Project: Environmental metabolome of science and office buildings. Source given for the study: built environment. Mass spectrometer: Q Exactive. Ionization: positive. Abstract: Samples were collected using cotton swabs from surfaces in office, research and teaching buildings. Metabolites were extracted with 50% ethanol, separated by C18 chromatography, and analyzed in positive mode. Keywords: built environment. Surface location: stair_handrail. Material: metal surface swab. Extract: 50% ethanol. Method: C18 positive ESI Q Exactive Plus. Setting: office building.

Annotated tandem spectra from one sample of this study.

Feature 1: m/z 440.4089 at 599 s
156.1018:8[C8H14NO2+] 147.0651:17 143.0703:4 142.0862:32[C7H12NO2+] 129.0544:24[C6H9O3+] 128.1070:4[C7H14NO+] 128.0704:100[C6H10NO2+] 125.0597:4 114.0912:11[C6H12NO+] 111.0439:47[C6H7O2+] 101.0597:21[C5H9O2+] 100.0756:43[C5H10NO+] 95.0855:5[C7H11+] 90.0551:4 85.1010:4[C6H13+] 83.0490:5[C5H7O+] 82.0650:4[C5H8N+] 81.0698:3 71.0855:7[C5H11+] 69.0699:3 57.0701:12[C4H9+] 55.0545:5[C4H7+]
Annotation: C27H54NO3+; most likely C27H53NO3 as [M+H]+. No structure assigned.

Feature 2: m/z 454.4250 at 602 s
282.2783:6[C18H36NO+] 272.2595:3 254.2473:15[C16H32NO+] 244.2268:22[C14H30NO2+] 227.2201:9 227.1998:4 226.2162:100[C14H28NO+] 216.1953:6[C12H26NO2+] 198.1852:15[C12H24NO+] 170.1174:3 156.1021:3 109.1012:5[C8H13+] 97.1012:5[C7H13+] 95.0855:10[C7H11+] 89.0597:3 85.1010:6[C6H13+] 83.0855:5[C6H11+] 81.0698:6[C6H9+] 71.0855:8[C5H11+] 69.0699:4 62.0602:27[C2H8NO+] 57.0701:9[C4H9+]
Annotation: C28H56NO3+; most likely C28H55NO3 as [M+H]+. No structure assigned.
Ranked candidates for C28H55NO3 [M+H]+: 11% N-dodecanoyl-N-(2-hydroxyethyl)tetradecanamide, CCCCCCCCCCCCCC(=O)N(CCO)C(=O)CCCCCCCCCCC; 89% none of these

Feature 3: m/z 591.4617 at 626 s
591.4580:100[C36H63O6+ (precursor)] 283.2619:2[C18H35O2+] 262.2520:2 255.2312:2[C16H31O2+] 199.1689:2[C12H23O2+] 123.1164:2[C9H15+] 121.1008:2[C9H13+] 117.0908:4[C6H13O2+] 109.1008:4[C8H13+] 101.0597:2[C5H9O2+] 97.1011:4[C7H13+] 95.0853:7[C7H11+] 89.0594:7 85.1011:14[C6H13+] 83.0853:5[C6H11+] 81.0699:3[C6H9+] 71.0856:17[C5H11+] 70.0077:6 69.0698:2[C5H9+] 67.0543:2[C5H7+] 59.0493:16[C3H7O+] 57.0701:18[C4H9+]
Annotation: Tentative composition C36H63O6+.

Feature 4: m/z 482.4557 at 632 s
282.2788:5[C18H36NO+] 272.2589:4 254.2475:15[C16H32NO+] 244.2270:28[C14H30NO2+] 227.2199:8 227.1999:4 226.2163:100[C14H28NO+] 133.0860:2 109.1012:2 97.1011:2 95.0854:3 89.0595:3 85.1011:4 85.0760:3 83.0856:3 81.0697:3 71.0856:4[C5H11+] 62.0602:27[C2H8NO+] 59.0494:2 57.0701:5[C4H9+]
Annotation: C30H60NO3+; most likely C30H59NO3 as [M+H]+. No structure assigned. Class: Fatty Acyls.
Ranked candidates for C30H59NO3 [M+H]+: 16% CCCCCCCCCCCCCCCC(=O)OCCNC(=O)CCCCCCCCCCC (in silico); 84% none of these

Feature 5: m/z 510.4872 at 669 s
310.3095:3 300.2903:7[C18H38NO2+] 283.2840:2 282.2789:31[C18H36NO+] 272.2588:24[C16H34NO2+] 255.2532:5 255.2296:3 254.2475:100[C16H32NO+] 244.2271:11[C14H30NO2+] 226.2163:56[C14H28NO+] 112.0869:3 109.1013:3 97.1013:4 95.0854:8[C7H11+] 89.0595:6 85.1012:8[C6H13+] 83.0857:3 81.0699:3 71.0856:9[C5H11+] 67.0546:2 62.0603:49[C2H8NO+] 57.0701:13[C4H9+]
Annotation: Level 4: C32H64NO3+.

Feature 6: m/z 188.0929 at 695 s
188.0927:55[C9H10N5+ (precursor)] 165.0772:8 165.0080:12 161.0821:16[C8H9N4+] 148.0867:100[C8H10N3+] 147.9310:9 147.0788:44[C8H9N3+•] 147.0661:46[C7H7N4+] 146.9980:4 146.9801:17 146.0708:15[C8H8N3+] 141.0657:6 123.9643:21 123.0804:5 120.0556:11[C6H6N3+] 107.0604:66[C6H7N2+] 106.9045:15 106.0526:30[C6H6N2+•] 88.0215:20 83.0854:5 81.0447:4[C4H5N2+] 66.0340:9[C4H4N+]
Annotation: Tentative composition C9H10N5+.

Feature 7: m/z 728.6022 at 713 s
693.5637:44[C42H77O7+] 537.4885:23[C34H65O4+] 523.4702:30[C33H63O4+] 483.3677:47[C28H51O6+] 469.3531:32[C27H49O6+] 455.3364:87[C26H47O6+] 227.1277:100[C12H19O4+] 213.1121:53[C11H17O4+] 189.1118:40[C9H17O4+] 125.0960:25[C8H13O+] 109.1010:24[C8H13+] 97.1012:33[C7H13+] 95.0855:41[C7H11+] 85.1011:24[C6H13+] 83.0855:35[C6H11+] 81.0699:26[C6H9+] 73.0648:39[C4H9O+] 71.0856:32[C5H11+] 69.0700:16[C5H9+] 67.0542:17[C5H7+] 59.0494:42[C3H7O+] 57.0701:33[C4H9+]
Annotation: C42H82NO8+; most likely C42H78O8 as [M+NH4]+. No structure assigned.
